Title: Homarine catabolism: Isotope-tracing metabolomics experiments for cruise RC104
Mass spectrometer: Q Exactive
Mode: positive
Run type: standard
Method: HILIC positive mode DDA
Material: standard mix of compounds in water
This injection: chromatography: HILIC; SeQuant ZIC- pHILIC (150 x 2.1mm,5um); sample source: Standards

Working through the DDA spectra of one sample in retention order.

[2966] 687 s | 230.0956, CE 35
big peaks (> 33 %): [127.033 [C5H7N2S+], 186.106 [C8H16N3S+ (CO2 lost)], 230.096 [C9H16N3O2S+ precursor]]
mid-size peaks (8–33 %): [60.082 [C3H10N+ protonated trimethylamine]]
small peaks (≤ 8 %): [69.058, 100.022 [C4H6NS+]]
Assignment: C9H15N3O2S, seen as [M+H]+. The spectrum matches Ergothioneine, C[N+](C)(C)C(Cc1c[nH]c(=S)[nH]1)C(=O)[O-] (MSI level 2). Class: Organic acids and derivatives / Carboxylic acids and derivatives.

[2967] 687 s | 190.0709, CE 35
big peaks (> 33 %): [84.045 [C4H6NO+], 130.050 [C5H8NO3+ (C2H4O2 lost)]]
mid-size peaks (8–33 %): [102.055 [C4H8NO2+ (C3H4O3 lost)], 148.060 [C5H10NO4+ (C2H2O lost)]]
small peaks (≤ 8 %): [116.071, 144.066 [C6H10NO3+ (CH2O2 lost)], 172.060 [C7H10NO4+ (H2O lost)]]
Assignment: N-acetyl-dl-glutamic acid, C7H11NO5, [M+H]+, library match (level 2). SMILES CC(O)=NC(CCC(=O)O)C(=O)O. Class: Carboxylic acids and derivatives.

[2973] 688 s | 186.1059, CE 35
big peaks (> 33 %): [127.033 [C5H7N2S+ (C3H9N lost)], 186.106 [C8H16N3S+ precursor]]
mid-size peaks (8–33 %): [60.082 [C3H10N+]]
Assignment: Ion formula C8H16N3S+; adduct and structure open. Possibly formed in the source.

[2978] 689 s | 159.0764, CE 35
big peaks (> 33 %): [113.071 [C5H9N2O+ (CH2O2 lost)], 159.076 [C6H11N2O3+ precursor]]
small peaks (≤ 8 %): [72.045 [C3H6NO+ (C3H5NO2 lost)], 83.061 [C4H7N2+ (C2H4O3 lost)], 84.045 [C4H6NO+ (C2H5NO2 lost)], 117.066 [C4H9N2O2+ (C2H2O lost)]]
Assignment: [M+H]+, C6H10N2O3, CC1=NC(C(=O)O)C(O)CN1, 5-hydroxyectoine [level 2]. Class: Organic acids and derivatives / Carboxylic acids and derivatives.

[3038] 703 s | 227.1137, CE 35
big peaks (> 33 %): [110.072 [C5H8N3+ histidine immonium], 156.077 [C6H10N3O2+ (C3H5NO lost)], 210.087 [C9H12N3O3+ (NH3 lost)]]
mid-size peaks (8–33 %): [122.071 [C6H8N3+], 164.082 [C8H10N3O+ (CH5NO2 lost)], 180.077 [C8H10N3O2+ (CH5NO lost)], 181.108 [C8H13N4O+ (CH2O2 lost)], 227.114 [C9H15N4O3+ precursor]]
small peaks (≤ 8 %): [95.061 [C5H7N2+], 138.066 [C6H8N3O+ (C3H7NO2 lost)], 152.082 [C7H10N3O+ (C2H5NO2 lost)], 192.077 [C9H10N3O2+ (H2O + NH3 lost)], 209.103 [C9H13N4O2+ (H2O lost)]]
Assignment: Level 2: Carnosine | C9H14N4O3 | [M+H]+ | NCCC(O)=NC(Cc1cnc[nH]1)C(=O)O. (Organic acids and derivatives / Peptidomimetics)

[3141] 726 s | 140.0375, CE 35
big peaks (> 33 %): [123.011 [C3H7O3S+ (NH3 lost)], 134.999, 140.038 [C3H10NO3S+ precursor]]
mid-size peaks (8–33 %): [59.050 [C3H7O+ (H3NO2S lost)]]
small peaks (≤ 8 %): [58.066]
Assignment: Ion formula C3H10NO3S+; adduct and structure open.

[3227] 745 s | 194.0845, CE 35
big peaks (> 33 %): [72.081 [C4H10N+], 194.085 [C7H16NO3S+ precursor]]
mid-size peaks (8–33 %): [58.066 [C3H8N+], 123.011 [C3H7O3S+ (C4H9N lost)], 135.044]
small peaks (≤ 8 %): [59.050, 70.066, 71.074, 100.025, 118.035, 141.022, 145.035, 147.080, 149.060, 163.045, 166.035, 168.051, 171.061, 186.062]
Assignment: Ion formula C7H16NO3S+; adduct and structure open. This ion alone may not settle the call.

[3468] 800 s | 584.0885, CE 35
big peaks (> 33 %): [97.029 [C5H5O2+]]
mid-size peaks (8–33 %): [291.961, 405.009 [C9H15N2O12P2+]]
small peaks (≤ 8 %): [209.055, 227.022, 227.066 [C9H11N2O5+], 292.982 [C7H6N2O9P+], 307.033 [C9H12N2O8P+], 430.061]
Assignment: Tentative: Uridine diphosphate glucose (C15H24N2O17P2, [M+NH4]+), O=c1nc(O)ccn1C1OC(COP(=O)(O)OP(=O)(O)OC2OC(CO)C(O)C(O)C2O)C(O)C1O, or a close isomer. (Nucleosides, nucleotides, and analogues / Pyrimidine nucleotides)
